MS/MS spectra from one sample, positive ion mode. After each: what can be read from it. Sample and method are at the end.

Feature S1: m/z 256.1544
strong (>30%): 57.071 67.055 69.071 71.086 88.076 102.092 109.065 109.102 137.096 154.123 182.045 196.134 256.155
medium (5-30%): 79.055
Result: Best ion formula, uncertain: C13H22NO4+. Confidence 0.54. RT = 2.5 min.
Peak assignments: 256.155 = precursor | 196.134 = C11H18NO2+ (C2H4O2 lost) | 154.123 = C9H16NO+ (C4H6O3 lost) | 137.096 = C9H13O+ (C4H9NO3 lost) | 109.102 = C8H13+ (C5H9NO4 lost) | 109.065 = C7H9O+ (C6H13NO3 lost) | 102.092 = C5H12NO+ (C8H10O3 lost) | 88.076 = C4H10NO+ (C9H12O3 lost) | 79.055 = C6H7+ (C7H15NO4 lost) | 71.086 = C5H11+ (C8H11NO4 lost) | 69.071 = C5H9+ (C8H13NO4 lost) | 67.055 = C5H7+ (C8H15NO4 lost) | 57.071 = C4H9+ (C9H13NO4 lost)

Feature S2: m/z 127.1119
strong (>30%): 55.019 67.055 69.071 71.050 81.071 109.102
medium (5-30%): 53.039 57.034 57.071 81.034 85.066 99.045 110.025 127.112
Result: Ion formula C8H15O+; adduct and structure open. Confidence 1.00. RT = 2.5 min.
Peak assignments: 127.112 = precursor | 109.102 = C8H13+ (H2O lost) | 85.066 = C5H9O+ (C3H6 lost) | 81.071 = C6H9+ (C2H6O lost) | 71.050 = C4H7O+ (C4H8 lost) | 69.071 = C5H9+ (C3H6O lost) | 67.055 = C5H7+ (C3H8O lost) | 57.071 = C4H9+ (C4H6O lost) | 57.034 = C3H5O+ (C5H10 lost) | 55.019 = C3H3O+ (C5H12 lost) | 53.039 = C4H5+ (C4H10O lost)

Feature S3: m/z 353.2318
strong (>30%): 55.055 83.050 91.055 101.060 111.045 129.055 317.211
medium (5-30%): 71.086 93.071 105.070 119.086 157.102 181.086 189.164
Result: Ion formula C20H33O5+; adduct and structure open. Confidence 1.00. RT = 2.5 min.
Peak assignments: 189.164 = C14H21+ (C6H12O5 lost) | 181.086 = C10H13O3+ (C10H20O2 lost) | 157.102 = C12H13+ (C8H20O5 lost) | 129.055 = C6H9O3+ | 119.086 = C9H11+ | 111.045 = C6H7O2+ | 105.070 = C8H9+ | 101.060 = C5H9O2+ | 93.071 = C7H9+ | 91.055 = C7H7+ | 83.050 = C5H7O+ | 71.086 = C5H11+ | 55.055 = C4H7+

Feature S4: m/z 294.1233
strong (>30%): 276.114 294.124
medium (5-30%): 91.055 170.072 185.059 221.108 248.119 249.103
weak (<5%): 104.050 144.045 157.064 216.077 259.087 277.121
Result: C17H16N3O2+; most likely C17H15N3O2 as [M+H]+. No structure assigned. Confidence 0.99. RT = 2.5 min.
Chance of each structure for C17H15N3O2 [M+H]+: 4-(6-benzyl-4-hydroxy-5-iminopyrazin-2-yl)phenol, N=c1c(Cc2ccccc2)nc(-c2ccc(O)cc2)cn1O (17%) | none of these (83%)
Peak assignments: 294.124 = precursor | 276.114 = C17H14N3O+ (H2O lost) | 249.103 = C16H13N2O+ (CH3NO lost) | 248.119 = C16H14N3+ (CH2O2 lost) | 221.108 = C15H13N2+ (C2H3NO2 lost) | 216.077 = C11H10N3O2+ (C6H6 lost) | 185.059 = C10H7N3O+• | 170.072 = C10H8N3+ (C7H8O2 lost) | 144.045 = C9H6NO+ (C8H10N2O lost) | 104.050 = C7H6N+ (C10H10N2O2 lost) | 91.055 = C7H7+

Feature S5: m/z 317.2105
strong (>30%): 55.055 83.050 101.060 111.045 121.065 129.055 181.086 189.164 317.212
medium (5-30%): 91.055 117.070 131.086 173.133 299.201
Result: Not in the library, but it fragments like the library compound (CCC=CCC(O)C=CC1C(O)CC2OC(=CCCCC(=O)O)CC21) offset by -34.0055 = -H2O2. Ion C20H29O3+, neutral C20H28O3. The scaffold is a hypothesis. May be an in-source fragment of S3. RT = 2.5 min.
Peak assignments: 317.212 = precursor | 299.201 = C20H27O2+ (H2O lost) | 181.086 = C10H13O3+ (C10H16 lost) | 131.086 = C10H11+ (C10H18O3 lost) | 129.055 = C6H9O3+ (C14H20 lost) | 121.065 = C8H9O+ (C12H20O2 lost) | 117.070 = C9H9+ | 111.045 = C6H7O2+ | 101.060 = C5H9O2+ | 91.055 = C7H7+ | 83.050 = C5H7O+ | 55.055 = C4H7+

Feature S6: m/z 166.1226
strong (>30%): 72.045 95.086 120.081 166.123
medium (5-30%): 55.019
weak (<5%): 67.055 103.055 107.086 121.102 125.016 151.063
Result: Ion formula C10H16NO+; adduct and structure open. Confidence 1.00. RT = 2.5 min.
Peak assignments: 166.123 = precursor | 120.081 = C8H10N+ (C2H6O lost) | 107.086 = C8H11+ (C2H5NO lost) | 95.086 = C7H11+ (C3H5NO lost) | 72.045 = C3H6NO+ (C7H10 lost) | 55.019 = C3H3O+ (C7H13N lost)

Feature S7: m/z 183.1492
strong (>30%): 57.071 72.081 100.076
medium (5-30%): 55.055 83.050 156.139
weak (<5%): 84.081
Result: Ion formula C10H19N2O+; adduct and structure open. Confidence 1.00. RT = 2.5 min.
Peak assignments: 156.139 = C9H18NO+ (HCN lost) | 100.076 = C5H10NO+ (C5H9N lost) | 83.050 = C5H7O+ (C5H12N2 lost) | 72.081 = C4H10N+ (C6H9NO lost) | 57.071 = C4H9+ (C6H10N2O lost) | 55.055 = C4H7+ (C6H12N2O lost)

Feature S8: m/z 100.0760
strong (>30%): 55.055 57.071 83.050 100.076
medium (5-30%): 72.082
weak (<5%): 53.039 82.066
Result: Ion formula C5H10NO+; adduct and structure open. Confidence 1.00. RT = 2.5 min.
Peak assignments: 100.076 = precursor | 83.050 = C5H7O+ (NH3 lost) | 72.082 = C4H10N+ (CO lost) | 57.071 = C4H9+ (HNCO lost) | 55.055 = C4H7+ (CH3NO lost)

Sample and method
Organism: Mus musculus
MS platform: Q Exactive Plus
Preparation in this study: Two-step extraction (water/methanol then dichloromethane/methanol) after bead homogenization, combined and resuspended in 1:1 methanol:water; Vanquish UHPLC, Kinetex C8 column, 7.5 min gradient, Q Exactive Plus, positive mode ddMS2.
Sample metadata: material: lung tissue; latitude and longitude as deposited: 35.19 N, 97.44 W; method: C8 reverse phase, positive polarity, ddMS2, Q Exactive Plus; extract: methanol-water then dichloromethane-methanol; treatment: influenza A virus infection; health: influenza
Title: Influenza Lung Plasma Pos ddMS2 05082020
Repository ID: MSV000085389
